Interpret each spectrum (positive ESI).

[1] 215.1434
81.0701 | 31 (C6H9+); 93.0700 | 34 (C7H9+); 109.0648 | 33 (C7H9O+); 135.0805 | 59 (C9H11O+ loss of C6H8); 145.1012 | 41 (C11H13+ loss of C4H6O); 157.1013 | 69 (C12H13+ loss of C3H6O); 173.1328 | 53 (C13H17+ loss of C2H2O); 182.1089 | 27 (C14H14+•); 197.1326 | 90 (C15H17+ loss of H2O); 215.1436 | 100 (precursor)
Interpretation: Ion formula C15H19O+; adduct and structure open. Class: Prenol lipids. tR 224 s.

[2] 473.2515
109.0648 | 2 (C7H9O+); 143.0855 | 1; 183.0627 | 2; 199.0580 | 4 (C7H12NaO5+); 201.0735 | 37 (C7H14NaO5+); 269.1515 | 2 (C16H22NaO2+); 295.1674 | 8 (C18H24NaO2+); 297.1826 | 7 (C18H26NaO2+); 313.1777 | 50 (C18H26NaO3+); 473.2513 | 100 (precursor)
Interpretation: Likely formula C25H38O7 ([M+Na]+, ion C25H38NaO7+). tR 227 s.

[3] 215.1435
81.0700 | 31 (C6H9+); 109.0650 | 46 (C7H9O+); 135.0805 | 71 (C9H11O+ loss of C6H8); 145.1015 | 44 (C11H13+ loss of C4H6O); 157.1013 | 71 (C12H13+ loss of C3H6O); 172.1247 | 30 (C13H16+•); 173.1330 | 73 (C13H17+ loss of C2H2O); 182.1093 | 38 (C14H14+•); 197.1327 | 83 (C15H17+ loss of H2O); 215.1435 | 100 (precursor)
Interpretation: Ion formula C15H19O+; adduct and structure open. Class: Prenol lipids. tR 229 s.

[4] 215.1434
93.0700 | 38 (C7H9+); 109.0649 | 53 (C7H9O+); 135.0806 | 76 (C9H11O+ loss of C6H8); 145.1014 | 37 (C11H13+ loss of C4H6O); 157.1014 | 76 (C12H13+ loss of C3H6O); 172.1247 | 37 (C13H16+•); 173.1328 | 54 (C13H17+ loss of C2H2O); 182.1093 | 36 (C14H14+•); 197.1327 | 88 (C15H17+ loss of H2O); 215.1434 | 100 (precursor)
Interpretation: Ion formula C15H19O+; adduct and structure open. Class: Prenol lipids. tR 235 s.

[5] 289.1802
107.0856 | 27 (C8H11+); 109.0649 | 36 (C7H9O+); 135.0805 | 100 (C9H11O+); 173.0963 | 48 (C12H13O+); 185.1326 | 26 (C14H17+); 187.1118 | 25 (C13H15O+); 211.1483 | 25 (C16H19+ loss of C2H6O3); 215.1070 | 28 (C14H15O2+ loss of C4H10O); 229.1590 | 45 (C16H21O+ loss of C2H4O2); 271.1692 | 31 (C18H23O2+ loss of H2O)
Interpretation: Ion formula C18H25O3+; adduct and structure open. tR 237 s.

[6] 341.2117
93.0701 | 71 (C7H9+); 105.0700 | 99 (C8H9+); 119.0858 | 80 (C9H11+); 143.0858 | 62 (C11H11+); 144.0935 | 75; 145.1013 | 100 (C11H13+); 157.1014 | 97 (C12H13+); 209.1325 | 61 (C16H17+); 223.1482 | 60 (C17H19+); 269.1542 | 68 (C18H21O2+ loss of C4H8O)
Interpretation: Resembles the [M+H-H2O]+ spectrum of Iloprost (CC#CCC(C)C(O)C=CC1C(O)CC2CC(=CCCCC(=O)O)CC21, m/z 343.2268); the precursor differs by -H2. Ion formula C22H29O3+. The scaffold is a hypothesis. tR 237 s.

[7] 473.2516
157.1018 | 2 (C12H13+); 199.0583 | 4 (C7H12NaO5+); 201.0736 | 29 (C7H14NaO5+); 221.1153 | 3 (C11H18NaO3+); 269.1512 | 4 (C16H22NaO2+); 295.1674 | 8 (C18H24NaO2+); 297.1832 | 6 (C18H26NaO2+); 313.1778 | 46 (C18H26NaO3+); 327.1939 | 2 (C19H28NaO3+); 473.2515 | 100 (precursor)
Interpretation: Likely formula C25H38O7 ([M+Na]+, ion C25H38NaO7+). tR 239 s.

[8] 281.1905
95.0491 | 64 (C6H7O+); 107.0856 | 50 (C8H11+); 135.0806 | 58 (C9H11O+); 143.0858 | 42 (C11H11+); 157.1015 | 55 (C12H13+); 171.1169 | 49 (C13H15+); 197.1326 | 59 (C15H17+ loss of C5H8O); 207.1167 | 51 (C16H15+ loss of C4H10O); 225.1277 | 60 (C16H17O+ loss of C4H8); 281.1905 | 100 (precursor)
Interpretation: Ion formula C20H25O+; adduct and structure open. tR 240 s.

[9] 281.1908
95.0492 | 51 (C6H7O+); 107.0856 | 45 (C8H11+); 119.0854 | 38 (C9H11+); 135.0807 | 49 (C9H11O+); 157.1013 | 46 (C12H13+); 171.1168 | 44 (C13H15+); 197.1327 | 48 (C15H17+ loss of C5H8O); 207.1173 | 46 (C16H15+ loss of C4H10O); 225.1279 | 50 (C16H17O+ loss of C4H8); 281.1901 | 100 (precursor)
Interpretation: Ion formula C20H25O+; adduct and structure open. tR 246 s.

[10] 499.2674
145.1016 | 4 (C11H13+); 199.0582 | 4 (C7H12NaO5+); 201.0735 | 71 (C7H14NaO5+); 209.1321 | 2; 233.1158 | 3 (C12H18NaO3+); 321.1821 | 12 (C20H26NaO2+); 323.1993 | 4 (C20H28NaO2+); 339.1941 | 32 (C20H28NaO3+); 393.1892 | 4 (C19H30NaO7+); 499.2672 | 100 (precursor)
Interpretation: Likely formula C27H40O7 ([M+Na]+, ion C27H40NaO7+). tR 247 s.

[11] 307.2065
93.0701 | 33 (C7H9+); 95.0493 | 71 (C6H7O+); 105.0701 | 45 (C8H9+); 119.0857 | 46 (C9H11+); 145.1014 | 46 (C11H13+); 157.1014 | 43 (C12H13+); 171.1165 | 31 (C13H15+); 195.1169 | 44 (C15H15+); 209.1330 | 38 (C16H17+ loss of C6H10O); 307.2072 | 100 (precursor)
Interpretation: Tentative composition C22H27O+. tR 253 s.

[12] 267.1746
81.0702 | 96 (C6H9+); 93.0700 | 92 (C7H9+); 95.0492 | 100 (C6H7O+); 105.0700 | 78 (C8H9+); 119.0856 | 43 (C9H11+); 131.0854 | 37 (C10H11+); 133.1012 | 48 (C10H13+); 145.1013 | 58 (C11H13+); 157.1014 | 68 (C12H13+); 159.1171 | 60 (C12H15+)
Interpretation: Ion formula C19H23O+; adduct and structure open. Class: Steroids and steroid derivatives. tR 253 s.

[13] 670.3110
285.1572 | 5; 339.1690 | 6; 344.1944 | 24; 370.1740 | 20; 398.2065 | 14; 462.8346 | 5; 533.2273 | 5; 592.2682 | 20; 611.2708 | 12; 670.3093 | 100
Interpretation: No annotation. tR 254 s.

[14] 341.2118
81.0702 | 7 (C6H9+); 85.0286 | 100 (C4H5O2+); 93.0700 | 6 (C7H9+); 95.0856 | 4 (C7H11+); 105.0701 | 6 (C8H9+); 119.0856 | 6 (C9H11+); 141.0547 | 40 (C7H9O3+); 145.1011 | 6 (C11H13+); 157.1015 | 7 (C12H13+); 173.1331 | 5 (C13H17+)
Interpretation: Tentative composition C22H29O3+. tR 254 s.

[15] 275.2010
119.0856 | 31 (C9H11+); 121.1012 | 35 (C9H13+); 131.0856 | 29 (C10H11+); 133.1012 | 31 (C10H13+); 135.0804 | 43 (C9H11O+); 145.1012 | 34 (C11H13+); 157.1013 | 40 (C12H13+); 159.1169 | 50 (C12H15+); 173.1326 | 100 (C13H17+); 199.1481 | 31 (C15H19+ loss of C3H8O2)
Interpretation: Ion formula C18H27O2+; adduct and structure open. Class: Prenol lipids. tR 255 s.

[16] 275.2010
121.1012 | 28 (C9H13+); 131.0857 | 28 (C10H11+); 133.1013 | 28 (C10H13+); 135.0804 | 34 (C9H11O+); 145.1013 | 29 (C11H13+); 157.1014 | 34 (C12H13+); 159.1170 | 43 (C12H15+); 173.1327 | 100 (C13H17+); 199.1482 | 32 (C15H19+ loss of C3H8O2); 257.1903 | 31 (C18H25O+ loss of H2O)
Interpretation: Ion formula C18H27O2+; adduct and structure open. Class: Prenol lipids. tR 260 s.

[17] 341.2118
81.0701 | 45 (C6H9+); 93.0700 | 63 (C7H9+); 105.0699 | 82 (C8H9+); 107.0856 | 55 (C8H11+); 119.0855 | 60 (C9H11+); 131.0861 | 45 (C10H11+); 136.0622 | 64; 143.0856 | 45 (C11H11+); 145.1010 | 100 (C11H13+); 157.1015 | 71 (C12H13+)
Interpretation: Ion formula C22H29O3+; adduct and structure open. tR 261 s.

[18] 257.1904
121.1012 | 19 (C9H13+); 145.1012 | 13 (C11H13+); 157.1014 | 16 (C12H13+); 159.1170 | 15 (C12H15+ loss of C6H10O); 173.1327 | 35 (C13H17+ loss of C5H8O); 183.1171 | 16 (C14H15+ loss of C4H10O); 199.1482 | 23 (C15H19+ loss of C3H6O); 239.1798 | 18 (C18H23+ loss of H2O); 240.0967 | 15; 257.1903 | 100 (precursor)
Interpretation: Ion formula C18H25O+; adduct and structure open. Class: Prenol lipids. tR 261 s.

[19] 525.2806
95.0495 | 4 (C6H7O+); 111.0915 | 3; 119.0859 | 5 (C9H11+); 199.0578 | 5 (C7H12NaO5+); 201.0734 | 83 (C7H14NaO5+); 347.1982 | 21 (C22H28NaO2+); 349.2144 | 8 (C22H30NaO2+); 365.2090 | 28 (C22H30NaO3+); 419.2059 | 6; 525.2823 | 100 (precursor)
Interpretation: Likely formula C29H42O7 ([M+Na]+, ion C29H42NaO7+). tR 266 s.

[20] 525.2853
95.0494 | 8 (C6H7O+); 110.0715 | 5; 119.0854 | 5 (C9H11+); 145.1016 | 7 (C11H13+); 201.0737 | 60 (C7H14NaO5+); 347.1982 | 17 (C22H28NaO2+); 349.2119 | 5; 365.2078 | 25 (C22H30NaO3+); 419.2104 | 4; 525.2823 | 100 (precursor)
Interpretation: Likely formula C29H42O7 ([M+Na]+, ion C29H42NaO7+). tR 268 s.

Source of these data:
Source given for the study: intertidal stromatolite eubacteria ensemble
MS platform: Q Exactive
Preparation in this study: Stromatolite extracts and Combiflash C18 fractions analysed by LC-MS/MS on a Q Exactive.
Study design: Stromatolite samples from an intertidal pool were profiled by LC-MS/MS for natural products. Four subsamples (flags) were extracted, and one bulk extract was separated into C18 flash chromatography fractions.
This injection: setting: intertidal pool
Study: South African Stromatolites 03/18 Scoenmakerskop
